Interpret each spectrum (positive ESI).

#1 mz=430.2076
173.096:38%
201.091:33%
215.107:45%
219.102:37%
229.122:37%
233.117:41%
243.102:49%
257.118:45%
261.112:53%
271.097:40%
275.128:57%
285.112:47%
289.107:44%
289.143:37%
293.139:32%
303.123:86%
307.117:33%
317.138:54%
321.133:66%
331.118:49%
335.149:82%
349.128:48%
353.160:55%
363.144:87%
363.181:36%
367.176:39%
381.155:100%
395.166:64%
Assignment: C20H32NO9+; most likely C20H28O9 as [M+NH4]+. No structure assigned. Confidence 0.98. tR 7.5 min.
Peak formulas, by exact mass: 173.096: C12H13O+ | 201.091: C13H13O2+ | 215.107: C14H15O2+ | 219.102: C13H15O3+ | 229.122: C15H17O2+ | 233.117: C14H17O3+ | 285.112: C17H17O4+ | 289.143: C17H21O4+ | 293.139: C16H21O5+ | 303.123: C17H19O5+ | 317.138: C18H21O5+ | 321.133: C17H21O6+ | 331.118: C18H19O6+ (C2H13NO3 lost) | 335.149: C18H23O6+ (C2H9NO3 lost) | 349.128: C18H21O7+ (C2H11NO2 lost) | 353.160: C18H25O7+ (C2H7NO2 lost) | 363.144: C19H23O7+ (CH9NO2 lost) | 367.176: C19H27O7+ (CH5NO2 lost) | 381.155: C19H25O8+ (CH7NO lost)

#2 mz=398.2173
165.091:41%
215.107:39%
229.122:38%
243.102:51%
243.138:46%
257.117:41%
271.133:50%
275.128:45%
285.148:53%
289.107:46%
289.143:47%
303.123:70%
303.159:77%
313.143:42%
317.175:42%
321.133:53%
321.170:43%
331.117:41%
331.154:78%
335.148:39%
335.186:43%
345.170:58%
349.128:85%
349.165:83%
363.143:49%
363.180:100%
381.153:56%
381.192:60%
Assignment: C20H32NO7+; most likely C20H28O7 as [M+NH4]+. No structure assigned. Confidence 1.00. tR 7.5 min.
Peak formulas, by exact mass: 165.091: C10H13O2+ | 215.107: C14H15O2+ | 271.133: C17H19O3+ | 285.148: C18H21O3+ | 289.143: C17H21O4+ | 303.123: C17H19O5+ (C3H13NO2 lost) | 303.159: C18H23O4+ (C2H9NO3 lost) | 313.143: C19H21O4+ (CH11NO3 lost) | 317.175: C19H25O4+ (CH7NO3 lost) | 321.133: C17H21O6+ (C3H11NO lost) | 321.170: C18H25O5+ (C2H7NO2 lost) | 331.154: C19H23O5+ (CH9NO2 lost) | 335.148: C18H23O6+ (C2H9NO lost) | 335.186: C19H27O5+ (CH5NO2 lost) | 345.170: C20H25O5+ (2 H2O + NH3 lost) | 349.165: C19H25O6+ (CH7NO lost) | 363.180: C20H27O6+ (H2O + NH3 lost) | 381.192: C20H29O7+ (NH3 lost)

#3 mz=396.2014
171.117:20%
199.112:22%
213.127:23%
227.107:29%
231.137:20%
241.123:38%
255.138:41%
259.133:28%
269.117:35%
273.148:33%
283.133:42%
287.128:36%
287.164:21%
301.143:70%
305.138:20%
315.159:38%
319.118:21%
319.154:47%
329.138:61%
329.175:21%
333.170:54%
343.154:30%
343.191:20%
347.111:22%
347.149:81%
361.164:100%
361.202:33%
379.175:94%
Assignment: C20H30NO7+; most likely C20H26O7 as [M+NH4]+. No structure assigned. Confidence 0.98. tR 7.5 min.
Peak formulas, by exact mass: 171.117: C13H15+ | 199.112: C14H15O+ | 213.127: C15H17O+ | 231.137: C15H19O2+ | 255.138: C17H19O2+ | 259.133: C16H19O3+ | 269.117: C17H17O3+ | 273.148: C17H21O3+ | 283.133: C18H19O3+ | 287.128: C17H19O4+ | 287.164: C18H23O3+ | 301.143: C18H21O4+ (C2H9NO3 lost) | 305.138: C17H21O5+ (C3H9NO2 lost) | 315.159: C19H23O4+ (CH7NO3 lost) | 319.118: C17H19O6+ (C3H11NO lost) | 319.154: C18H23O5+ (C2H7NO2 lost) | 329.138: C19H21O5+ (CH9NO2 lost) | 333.170: C19H25O5+ (CH5NO2 lost) | 343.154: C20H23O5+ (2 H2O + NH3 lost) | 347.149: C19H23O6+ (CH7NO lost) | 361.164: C20H25O6+ (H2O + NH3 lost) | 379.175: C20H27O7+ (NH3 lost)

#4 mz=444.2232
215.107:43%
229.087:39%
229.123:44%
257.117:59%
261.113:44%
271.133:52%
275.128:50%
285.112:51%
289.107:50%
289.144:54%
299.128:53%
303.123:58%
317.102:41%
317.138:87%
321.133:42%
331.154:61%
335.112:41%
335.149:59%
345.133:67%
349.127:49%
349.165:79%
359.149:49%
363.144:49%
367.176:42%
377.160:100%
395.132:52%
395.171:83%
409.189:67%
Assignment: C21H34NO9+; most likely C21H30O9 as [M+NH4]+. No structure assigned. Confidence 0.99. tR 7.5 min.
Peak formulas, by exact mass: 215.107: C14H15O2+ | 229.087: C14H13O3+ | 229.123: C15H17O2+ | 299.128: C18H19O4+ | 317.138: C18H21O5+ | 331.154: C19H23O5+ | 335.149: C18H23O6+ | 345.133: C19H21O6+ (C2H13NO3 lost) | 349.165: C19H25O6+ (C2H9NO3 lost) | 359.149: C20H23O6+ (CH11NO3 lost) | 363.144: C19H23O7+ (C2H11NO2 lost) | 367.176: C19H27O7+ (C2H7NO2 lost) | 377.160: C20H25O7+ (CH9NO2 lost) | 395.171: C20H27O8+ (CH7NO lost)

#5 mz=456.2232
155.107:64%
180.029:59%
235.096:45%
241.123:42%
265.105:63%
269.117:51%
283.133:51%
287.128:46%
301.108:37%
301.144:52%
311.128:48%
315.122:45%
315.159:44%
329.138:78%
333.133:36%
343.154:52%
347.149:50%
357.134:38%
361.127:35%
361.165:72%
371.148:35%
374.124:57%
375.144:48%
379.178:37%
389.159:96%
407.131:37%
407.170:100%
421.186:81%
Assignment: Ion formula C22H34NO9+; adduct and structure open. Confidence 0.99. tR 7.5 min.
Peak formulas, by exact mass: 155.107: C9H15O2+ | 180.029: C8H6NO4+ | 235.096: C13H15O4+ | 241.123: C16H17O2+ | 311.128: C19H19O4+ | 315.159: C19H23O4+ | 329.138: C19H21O5+ | 343.154: C20H23O5+ | 347.149: C19H23O6+ | 357.134: C20H21O6+ (C2H13NO3 lost) | 361.165: C20H25O6+ (C2H9NO3 lost) | 371.148: C21H23O6+ (CH11NO3 lost) | 375.144: C20H23O7+ (C2H11NO2 lost) | 389.159: C21H25O7+ (CH9NO2 lost) | 407.170: C21H27O8+ (CH7NO lost) | 421.186: C22H29O8+ (H2O + NH3 lost)

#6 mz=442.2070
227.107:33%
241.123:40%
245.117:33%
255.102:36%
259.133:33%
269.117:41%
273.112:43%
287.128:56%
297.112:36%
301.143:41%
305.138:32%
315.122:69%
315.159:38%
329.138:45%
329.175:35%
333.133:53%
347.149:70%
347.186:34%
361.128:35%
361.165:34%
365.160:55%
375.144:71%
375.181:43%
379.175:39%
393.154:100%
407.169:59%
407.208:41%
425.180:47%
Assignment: C21H32NO9+; most likely C21H28O9 as [M+NH4]+. No structure assigned. Confidence 0.99. tR 7.5 min.
Peak formulas, by exact mass: 227.107: C15H15O2+ | 241.123: C16H17O2+ | 245.117: C15H17O3+ | 259.133: C16H19O3+ | 297.112: C18H17O4+ | 301.143: C18H21O4+ | 305.138: C17H21O5+ | 315.122: C18H19O5+ | 315.159: C19H23O4+ | 329.138: C19H21O5+ | 329.175: C20H25O4+ | 333.133: C18H21O6+ | 347.149: C19H23O6+ (C2H9NO3 lost) | 347.186: C20H27O5+ (CH5NO4 lost) | 361.128: C19H21O7+ (C2H11NO2 lost) | 361.165: C20H25O6+ (CH7NO3 lost) | 365.160: C19H25O7+ (C2H7NO2 lost) | 375.144: C20H23O7+ (CH9NO2 lost) | 379.175: C20H27O7+ (CH5NO2 lost) | 393.154: C20H25O8+ (CH7NO lost) | 407.169: C21H27O8+ (H2O + NH3 lost) | 425.180: C21H29O9+ (NH3 lost)

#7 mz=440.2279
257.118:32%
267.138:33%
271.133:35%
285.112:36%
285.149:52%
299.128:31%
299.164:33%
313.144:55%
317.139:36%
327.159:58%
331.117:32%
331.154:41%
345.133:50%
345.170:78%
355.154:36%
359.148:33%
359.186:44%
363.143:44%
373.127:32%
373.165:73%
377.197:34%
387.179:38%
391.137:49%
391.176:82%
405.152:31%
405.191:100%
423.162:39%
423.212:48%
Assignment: C22H34NO8+; most likely C22H30O8 as [M+NH4]+. No structure assigned. Confidence 0.99. tR 7.5 min.
Peak formulas, by exact mass: 299.164: C19H23O3+ | 313.144: C19H21O4+ | 327.159: C20H23O4+ | 331.154: C19H23O5+ | 345.133: C19H21O6+ (C3H13NO2 lost) | 345.170: C20H25O5+ (C2H9NO3 lost) | 355.154: C21H23O5+ (CH11NO3 lost) | 359.148: C20H23O6+ (C2H11NO2 lost) | 359.186: C21H27O5+ (CH7NO3 lost) | 363.143: C19H23O7+ (C3H11NO lost) | 373.165: C21H25O6+ (CH9NO2 lost) | 377.197: C21H29O6+ (CH5NO2 lost) | 391.176: C21H27O7+ (CH7NO lost) | 405.191: C22H29O7+ (H2O + NH3 lost)

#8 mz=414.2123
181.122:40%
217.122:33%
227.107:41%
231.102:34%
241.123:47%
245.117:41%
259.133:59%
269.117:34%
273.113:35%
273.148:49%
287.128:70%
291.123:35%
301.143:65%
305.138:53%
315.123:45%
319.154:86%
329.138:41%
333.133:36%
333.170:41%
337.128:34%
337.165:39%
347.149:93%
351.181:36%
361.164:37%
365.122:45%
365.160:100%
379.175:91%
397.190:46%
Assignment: C20H32NO8+; most likely C20H28O8 as [M+NH4]+. No structure assigned. Confidence 0.98. tR 7.5 min.
Peak formulas, by exact mass: 181.122: C11H17O2+ | 217.122: C14H17O2+ | 227.107: C15H15O2+ | 269.117: C17H17O3+ | 273.148: C17H21O3+ | 287.128: C17H19O4+ | 301.143: C18H21O4+ | 305.138: C17H21O5+ | 315.123: C18H19O5+ (C2H13NO3 lost) | 319.154: C18H23O5+ (C2H9NO3 lost) | 329.138: C19H21O5+ (CH11NO3 lost) | 333.133: C18H21O6+ (C2H11NO2 lost) | 333.170: C19H25O5+ (CH7NO3 lost) | 337.128: C17H21O7+ (C3H11NO lost) | 337.165: C18H25O6+ (C2H7NO2 lost) | 347.149: C19H23O6+ (CH9NO2 lost) | 351.181: C19H27O6+ (CH5NO2 lost) | 361.164: C20H25O6+ (2 H2O + NH3 lost) | 365.160: C19H25O7+ (CH7NO lost) | 379.175: C20H27O7+ (H2O + NH3 lost)

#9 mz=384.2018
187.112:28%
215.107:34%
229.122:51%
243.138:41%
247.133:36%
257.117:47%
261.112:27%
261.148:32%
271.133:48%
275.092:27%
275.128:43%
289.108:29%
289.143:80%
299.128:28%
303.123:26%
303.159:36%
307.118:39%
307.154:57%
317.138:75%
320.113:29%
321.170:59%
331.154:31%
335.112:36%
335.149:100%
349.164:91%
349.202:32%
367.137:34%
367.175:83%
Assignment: C19H30NO7+; most likely C19H26O7 as [M+NH4]+. No structure assigned. Confidence 0.98. tR 7.5 min.
Peak formulas, by exact mass: 187.112: C13H15O+ | 243.138: C16H19O2+ | 247.133: C15H19O3+ | 257.117: C16H17O3+ | 261.148: C16H21O3+ | 271.133: C17H19O3+ | 275.128: C16H19O4+ | 289.108: C16H17O5+ (C3H13NO2 lost) | 289.143: C17H21O4+ (C2H9NO3 lost) | 299.128: C18H19O4+ (CH11NO3 lost) | 303.123: C17H19O5+ (C2H11NO2 lost) | 303.159: C18H23O4+ (CH7NO3 lost) | 307.118: C16H19O6+ (C3H11NO lost) | 307.154: C17H23O5+ (C2H7NO2 lost) | 317.138: C18H21O5+ (CH9NO2 lost) | 321.170: C18H25O5+ (CH5NO2 lost) | 331.154: C19H23O5+ (2 H2O + NH3 lost) | 335.149: C18H23O6+ (CH7NO lost) | 349.164: C19H25O6+ (H2O + NH3 lost) | 367.175: C19H27O7+ (NH3 lost)

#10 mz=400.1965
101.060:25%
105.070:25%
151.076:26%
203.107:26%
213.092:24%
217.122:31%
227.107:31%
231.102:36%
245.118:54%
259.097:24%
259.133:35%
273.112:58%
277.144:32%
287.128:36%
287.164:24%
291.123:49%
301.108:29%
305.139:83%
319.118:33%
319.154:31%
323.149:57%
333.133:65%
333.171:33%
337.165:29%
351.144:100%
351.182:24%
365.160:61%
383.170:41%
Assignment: C19H30NO8+; most likely C19H26O8 as [M+NH4]+. No structure assigned. Confidence 0.97. tR 7.5 min.
Peak formulas, by exact mass: 101.060: C5H9O2+ | 105.070: C8H9+ | 151.076: C9H11O2+ | 203.107: C13H15O2+ | 213.092: C14H13O2+ | 217.122: C14H17O2+ | 259.133: C16H19O3+ | 273.112: C16H17O4+ | 277.144: C16H21O4+ | 287.128: C17H19O4+ | 287.164: C18H23O3+ | 291.123: C16H19O5+ | 301.108: C17H17O5+ (C2H13NO3 lost) | 305.139: C17H21O5+ (C2H9NO3 lost) | 319.118: C17H19O6+ (C2H11NO2 lost) | 319.154: C18H23O5+ (CH7NO3 lost) | 323.149: C17H23O6+ (C2H7NO2 lost) | 333.133: C18H21O6+ (CH9NO2 lost) | 337.165: C18H25O6+ (CH5NO2 lost) | 351.144: C18H23O7+ (CH7NO lost) | 365.160: C19H25O7+ (H2O + NH3 lost) | 383.170: C19H27O8+ (NH3 lost)

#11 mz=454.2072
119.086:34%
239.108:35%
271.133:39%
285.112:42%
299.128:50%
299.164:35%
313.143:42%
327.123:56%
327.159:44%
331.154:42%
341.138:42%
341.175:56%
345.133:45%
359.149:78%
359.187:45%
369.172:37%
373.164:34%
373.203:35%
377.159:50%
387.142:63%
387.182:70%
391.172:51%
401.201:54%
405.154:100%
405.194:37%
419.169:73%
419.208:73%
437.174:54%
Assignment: C22H32NO9+; most likely C22H28O9 as [M+NH4]+. No structure assigned. Confidence 0.96. tR 7.5 min.
Peak formulas, by exact mass: 119.086: C9H11+ | 271.133: C17H19O3+ | 299.164: C19H23O3+ | 313.143: C19H21O4+ | 327.123: C19H19O5+ | 327.159: C20H23O4+ | 331.154: C19H23O5+ | 341.138: C20H21O5+ | 341.175: C21H25O4+ | 345.133: C19H21O6+ | 359.149: C20H23O6+ (C2H9NO3 lost) | 373.164: C21H25O6+ (CH7NO3 lost) | 377.159: C20H25O7+ (C2H7NO2 lost) | 405.154: C21H25O8+ (CH7NO lost)

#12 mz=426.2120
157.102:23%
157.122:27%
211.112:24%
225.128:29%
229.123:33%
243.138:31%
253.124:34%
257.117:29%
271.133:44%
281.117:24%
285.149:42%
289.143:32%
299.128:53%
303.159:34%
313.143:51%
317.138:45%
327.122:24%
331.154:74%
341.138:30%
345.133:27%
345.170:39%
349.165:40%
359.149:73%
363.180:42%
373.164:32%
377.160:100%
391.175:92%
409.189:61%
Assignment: C21H32NO8+; most likely C21H28O8 as [M+NH4]+. No structure assigned. Confidence 0.97. tR 7.5 min.
Peak formulas, by exact mass: 157.102: C12H13+ | 157.122: C9H17O2+ | 211.112: C15H15O+ | 225.128: C16H17O+ | 229.123: C15H17O2+ | 243.138: C16H19O2+ | 281.117: C18H17O3+ | 285.149: C18H21O3+ | 289.143: C17H21O4+ | 299.128: C18H19O4+ | 303.159: C18H23O4+ | 313.143: C19H21O4+ | 317.138: C18H21O5+ | 327.122: C19H19O5+ (C2H13NO3 lost) | 331.154: C19H23O5+ (C2H9NO3 lost) | 341.138: C20H21O5+ (CH11NO3 lost) | 345.133: C19H21O6+ (C2H11NO2 lost) | 345.170: C20H25O5+ (CH7NO3 lost) | 349.165: C19H25O6+ (C2H7NO2 lost) | 359.149: C20H23O6+ (CH9NO2 lost) | 363.180: C20H27O6+ (CH5NO2 lost) | 377.160: C20H25O7+ (CH7NO lost) | 391.175: C21H27O7+ (H2O + NH3 lost)

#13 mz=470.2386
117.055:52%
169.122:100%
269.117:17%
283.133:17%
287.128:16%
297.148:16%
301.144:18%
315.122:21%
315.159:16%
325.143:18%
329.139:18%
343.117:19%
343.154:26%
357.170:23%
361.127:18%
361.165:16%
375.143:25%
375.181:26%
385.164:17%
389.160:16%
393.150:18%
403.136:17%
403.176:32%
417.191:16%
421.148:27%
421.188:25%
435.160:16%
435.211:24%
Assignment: C23H36NO9+; most likely C23H32O9 as [M+NH4]+. No structure assigned. Confidence 0.97. tR 7.5 min.
Peak formulas, by exact mass: 117.055: C5H9O3+ | 169.122: C10H17O2+ | 325.143: C20H21O4+ | 343.154: C20H23O5+ | 357.170: C21H25O5+ | 361.165: C20H25O6+ | 375.143: C20H23O7+ (C3H13NO2 lost) | 375.181: C21H27O6+ (C2H9NO3 lost) | 385.164: C22H25O6+ (CH11NO3 lost) | 389.160: C21H25O7+ (C2H11NO2 lost) | 403.176: C22H27O7+ (CH9NO2 lost) | 417.191: C23H29O7+ (2 H2O + NH3 lost)

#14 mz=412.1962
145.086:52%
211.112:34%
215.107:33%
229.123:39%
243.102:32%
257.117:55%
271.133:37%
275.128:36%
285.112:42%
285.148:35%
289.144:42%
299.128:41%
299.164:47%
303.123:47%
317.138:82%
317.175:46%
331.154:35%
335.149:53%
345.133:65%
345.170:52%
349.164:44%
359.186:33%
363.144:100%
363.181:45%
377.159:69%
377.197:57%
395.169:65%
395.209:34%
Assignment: C20H30NO8+; most likely C20H26O8 as [M+NH4]+. No structure assigned. Confidence 0.98. tR 7.6 min.
Peak formulas, by exact mass: 145.086: C7H13O3+ | 211.112: C15H15O+ | 215.107: C14H15O2+ | 229.123: C15H17O2+ | 271.133: C17H19O3+ | 275.128: C16H19O4+ | 285.112: C17H17O4+ | 285.148: C18H21O3+ | 289.144: C17H21O4+ | 299.128: C18H19O4+ | 299.164: C19H23O3+ | 303.123: C17H19O5+ | 317.138: C18H21O5+ (C2H9NO3 lost) | 317.175: C19H25O4+ (CH5NO4 lost) | 331.154: C19H23O5+ (CH7NO3 lost) | 335.149: C18H23O6+ (C2H7NO2 lost) | 345.133: C19H21O6+ (CH9NO2 lost) | 349.164: C19H25O6+ (CH5NO2 lost) | 363.144: C19H23O7+ (CH7NO lost) | 377.159: C20H25O7+ (H2O + NH3 lost) | 395.169: C20H27O8+ (NH3 lost)

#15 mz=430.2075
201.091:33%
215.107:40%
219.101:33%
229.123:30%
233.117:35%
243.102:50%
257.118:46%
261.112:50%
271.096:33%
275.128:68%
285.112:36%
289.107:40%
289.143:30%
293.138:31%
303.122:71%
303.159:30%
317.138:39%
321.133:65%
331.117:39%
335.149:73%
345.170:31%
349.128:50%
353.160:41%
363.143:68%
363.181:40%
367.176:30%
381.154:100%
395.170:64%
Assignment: C20H32NO9+; most likely C20H28O9 as [M+NH4]+. No structure assigned. Confidence 0.97. tR 7.6 min.
Peak formulas, by exact mass: 201.091: C13H13O2+ | 215.107: C14H15O2+ | 219.101: C13H15O3+ | 229.123: C15H17O2+ | 233.117: C14H17O3+ | 285.112: C17H17O4+ | 289.143: C17H21O4+ | 293.138: C16H21O5+ | 303.122: C17H19O5+ | 303.159: C18H23O4+ | 317.138: C18H21O5+ | 321.133: C17H21O6+ | 331.117: C18H19O6+ (C2H13NO3 lost) | 335.149: C18H23O6+ (C2H9NO3 lost) | 349.128: C18H21O7+ (C2H11NO2 lost) | 353.160: C18H25O7+ (C2H7NO2 lost) | 363.143: C19H23O7+ (CH9NO2 lost) | 367.176: C19H27O7+ (CH5NO2 lost) | 381.154: C19H25O8+ (CH7NO lost) | 395.170: C20H27O8+ (H2O + NH3 lost)

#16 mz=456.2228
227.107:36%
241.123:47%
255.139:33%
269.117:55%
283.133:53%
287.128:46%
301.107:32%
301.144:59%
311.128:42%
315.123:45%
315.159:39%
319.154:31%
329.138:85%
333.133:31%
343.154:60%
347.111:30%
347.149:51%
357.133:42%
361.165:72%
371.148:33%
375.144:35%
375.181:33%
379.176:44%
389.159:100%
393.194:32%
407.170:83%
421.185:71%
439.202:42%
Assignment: C22H34NO9+; most likely C22H30O9 as [M+NH4]+. No structure assigned. Confidence 0.98. tR 7.6 min.
Peak formulas, by exact mass: 227.107: C15H15O2+ | 241.123: C16H17O2+ | 311.128: C19H19O4+ | 315.159: C19H23O4+ | 319.154: C18H23O5+ | 329.138: C19H21O5+ | 343.154: C20H23O5+ | 347.149: C19H23O6+ | 357.133: C20H21O6+ (C2H13NO3 lost) | 361.165: C20H25O6+ (C2H9NO3 lost) | 371.148: C21H23O6+ (CH11NO3 lost) | 375.144: C20H23O7+ (C2H11NO2 lost) | 375.181: C21H27O6+ (CH7NO3 lost) | 379.176: C20H27O7+ (C2H7NO2 lost) | 389.159: C21H25O7+ (CH9NO2 lost) | 407.170: C21H27O8+ (CH7NO lost)

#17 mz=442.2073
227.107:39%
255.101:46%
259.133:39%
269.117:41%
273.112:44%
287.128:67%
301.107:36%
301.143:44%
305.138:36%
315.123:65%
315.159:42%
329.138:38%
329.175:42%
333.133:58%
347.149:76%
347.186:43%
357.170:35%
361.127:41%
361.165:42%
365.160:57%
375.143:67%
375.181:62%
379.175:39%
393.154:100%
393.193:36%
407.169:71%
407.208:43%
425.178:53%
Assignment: C21H32NO9+; most likely C21H28O9 as [M+NH4]+. No structure assigned. Confidence 0.96. tR 7.6 min.
Peak formulas, by exact mass: 227.107: C15H15O2+ | 259.133: C16H19O3+ | 301.143: C18H21O4+ | 305.138: C17H21O5+ | 315.123: C18H19O5+ | 315.159: C19H23O4+ | 329.138: C19H21O5+ | 329.175: C20H25O4+ | 333.133: C18H21O6+ | 347.149: C19H23O6+ (C2H9NO3 lost) | 347.186: C20H27O5+ (CH5NO4 lost) | 361.165: C20H25O6+ (CH7NO3 lost) | 365.160: C19H25O7+ (C2H7NO2 lost) | 375.143: C20H23O7+ (CH9NO2 lost) | 379.175: C20H27O7+ (CH5NO2 lost) | 393.154: C20H25O8+ (CH7NO lost) | 407.169: C21H27O8+ (H2O + NH3 lost)

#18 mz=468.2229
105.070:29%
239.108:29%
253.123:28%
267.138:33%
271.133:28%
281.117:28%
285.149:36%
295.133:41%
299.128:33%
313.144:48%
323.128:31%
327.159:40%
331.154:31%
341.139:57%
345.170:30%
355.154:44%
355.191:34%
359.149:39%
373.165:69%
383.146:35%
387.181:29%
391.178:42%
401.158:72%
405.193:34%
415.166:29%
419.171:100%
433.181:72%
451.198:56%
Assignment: C23H34NO9+; most likely C23H30O9 as [M+NH4]+. No structure assigned. Confidence 0.97. tR 7.6 min.
Peak formulas, by exact mass: 105.070: C8H9+ | 253.123: C17H17O2+ | 271.133: C17H19O3+ | 285.149: C18H21O3+ | 323.128: C20H19O4+ | 327.159: C20H23O4+ | 331.154: C19H23O5+ | 341.139: C20H21O5+ | 345.170: C20H25O5+ | 355.154: C21H23O5+ | 355.191: C22H27O4+ | 359.149: C20H23O6+ | 373.165: C21H25O6+ (C2H9NO3 lost) | 387.181: C22H27O6+ (CH7NO3 lost) | 419.171: C22H27O8+ (CH7NO lost) | 451.198: C23H31O9+ (NH3 lost)

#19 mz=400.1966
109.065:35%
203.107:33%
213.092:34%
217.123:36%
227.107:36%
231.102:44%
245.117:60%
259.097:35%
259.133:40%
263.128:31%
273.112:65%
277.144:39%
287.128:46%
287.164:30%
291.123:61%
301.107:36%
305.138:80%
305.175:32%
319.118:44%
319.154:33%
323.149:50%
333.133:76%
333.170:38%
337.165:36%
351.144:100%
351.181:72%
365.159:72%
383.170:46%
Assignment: C19H30NO8+; most likely C19H26O8 as [M+NH4]+. No structure assigned. Confidence 0.99. tR 7.6 min.
Peak formulas, by exact mass: 109.065: C7H9O+ | 203.107: C13H15O2+ | 213.092: C14H13O2+ | 217.123: C14H17O2+ | 259.133: C16H19O3+ | 263.128: C15H19O4+ | 273.112: C16H17O4+ | 277.144: C16H21O4+ | 287.128: C17H19O4+ | 287.164: C18H23O3+ | 291.123: C16H19O5+ | 301.107: C17H17O5+ (C2H13NO3 lost) | 305.138: C17H21O5+ (C2H9NO3 lost) | 305.175: C18H25O4+ (CH5NO4 lost) | 319.118: C17H19O6+ (C2H11NO2 lost) | 319.154: C18H23O5+ (CH7NO3 lost) | 323.149: C17H23O6+ (C2H7NO2 lost) | 333.133: C18H21O6+ (CH9NO2 lost) | 337.165: C18H25O6+ (CH5NO2 lost) | 351.144: C18H23O7+ (CH7NO lost) | 365.159: C19H25O7+ (H2O + NH3 lost) | 383.170: C19H27O8+ (NH3 lost)

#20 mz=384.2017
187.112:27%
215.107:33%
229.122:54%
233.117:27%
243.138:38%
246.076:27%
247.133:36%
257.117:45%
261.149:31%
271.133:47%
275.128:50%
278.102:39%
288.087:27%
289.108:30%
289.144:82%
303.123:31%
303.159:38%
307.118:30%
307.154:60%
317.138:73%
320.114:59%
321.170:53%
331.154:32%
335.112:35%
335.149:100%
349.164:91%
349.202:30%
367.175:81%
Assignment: C19H30NO7+; most likely C19H26O7 as [M+NH4]+. No structure assigned. Confidence 0.98. tR 7.6 min.
Peak formulas, by exact mass: 187.112: C13H15O+ | 233.117: C14H17O3+ | 243.138: C16H19O2+ | 247.133: C15H19O3+ | 257.117: C16H17O3+ | 261.149: C16H21O3+ | 271.133: C17H19O3+ | 275.128: C16H19O4+ | 289.108: C16H17O5+ (C3H13NO2 lost) | 289.144: C17H21O4+ (C2H9NO3 lost) | 303.123: C17H19O5+ (C2H11NO2 lost) | 303.159: C18H23O4+ (CH7NO3 lost) | 307.118: C16H19O6+ (C3H11NO lost) | 307.154: C17H23O5+ (C2H7NO2 lost) | 317.138: C18H21O5+ (CH9NO2 lost) | 321.170: C18H25O5+ (CH5NO2 lost) | 331.154: C19H23O5+ (2 H2O + NH3 lost) | 335.149: C18H23O6+ (CH7NO lost) | 349.164: C19H25O6+ (H2O + NH3 lost) | 367.175: C19H27O7+ (NH3 lost)

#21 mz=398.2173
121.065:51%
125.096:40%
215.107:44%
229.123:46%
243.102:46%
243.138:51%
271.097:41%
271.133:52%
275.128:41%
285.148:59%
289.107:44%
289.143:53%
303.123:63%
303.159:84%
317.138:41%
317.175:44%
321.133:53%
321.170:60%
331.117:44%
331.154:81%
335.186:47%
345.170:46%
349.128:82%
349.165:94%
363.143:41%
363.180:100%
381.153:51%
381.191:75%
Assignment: C20H32NO7+; most likely C20H28O7 as [M+NH4]+. No structure assigned. Confidence 0.99. tR 7.6 min.
Peak formulas, by exact mass: 121.065: C8H9O+ | 125.096: C8H13O+ | 215.107: C14H15O2+ | 271.133: C17H19O3+ | 285.148: C18H21O3+ | 289.143: C17H21O4+ | 303.123: C17H19O5+ (C3H13NO2 lost) | 303.159: C18H23O4+ (C2H9NO3 lost) | 317.138: C18H21O5+ (C2H11NO2 lost) | 317.175: C19H25O4+ (CH7NO3 lost) | 321.133: C17H21O6+ (C3H11NO lost) | 321.170: C18H25O5+ (C2H7NO2 lost) | 331.154: C19H23O5+ (CH9NO2 lost) | 335.186: C19H27O5+ (CH5NO2 lost) | 345.170: C20H25O5+ (2 H2O + NH3 lost) | 349.165: C19H25O6+ (CH7NO lost) | 363.180: C20H27O6+ (H2O + NH3 lost) | 381.191: C20H29O7+ (NH3 lost)

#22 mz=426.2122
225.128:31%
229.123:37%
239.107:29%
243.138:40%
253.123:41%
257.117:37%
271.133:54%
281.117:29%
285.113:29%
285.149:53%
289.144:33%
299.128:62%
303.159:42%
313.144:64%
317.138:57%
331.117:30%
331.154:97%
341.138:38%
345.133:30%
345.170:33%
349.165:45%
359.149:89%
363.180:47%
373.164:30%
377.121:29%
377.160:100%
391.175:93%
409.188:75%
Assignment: C21H32NO8+; most likely C21H28O8 as [M+NH4]+. No structure assigned. Confidence 0.97. tR 7.6 min.
Peak formulas, by exact mass: 225.128: C16H17O+ | 229.123: C15H17O2+ | 243.138: C16H19O2+ | 281.117: C18H17O3+ | 285.149: C18H21O3+ | 289.144: C17H21O4+ | 299.128: C18H19O4+ | 303.159: C18H23O4+ | 313.144: C19H21O4+ | 317.138: C18H21O5+ | 331.117: C18H19O6+ (C3H13NO2 lost) | 331.154: C19H23O5+ (C2H9NO3 lost) | 341.138: C20H21O5+ (CH11NO3 lost) | 345.133: C19H21O6+ (C2H11NO2 lost) | 345.170: C20H25O5+ (CH7NO3 lost) | 349.165: C19H25O6+ (C2H7NO2 lost) | 359.149: C20H23O6+ (CH9NO2 lost) | 363.180: C20H27O6+ (CH5NO2 lost) | 377.160: C20H25O7+ (CH7NO lost) | 391.175: C21H27O7+ (H2O + NH3 lost)

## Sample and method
Source given for the study: Ocean Environmental Samples
Acquired on: Q Exactive
Study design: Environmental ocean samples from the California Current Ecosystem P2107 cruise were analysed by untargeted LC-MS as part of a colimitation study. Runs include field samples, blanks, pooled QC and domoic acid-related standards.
Method: Q Exactive
Study: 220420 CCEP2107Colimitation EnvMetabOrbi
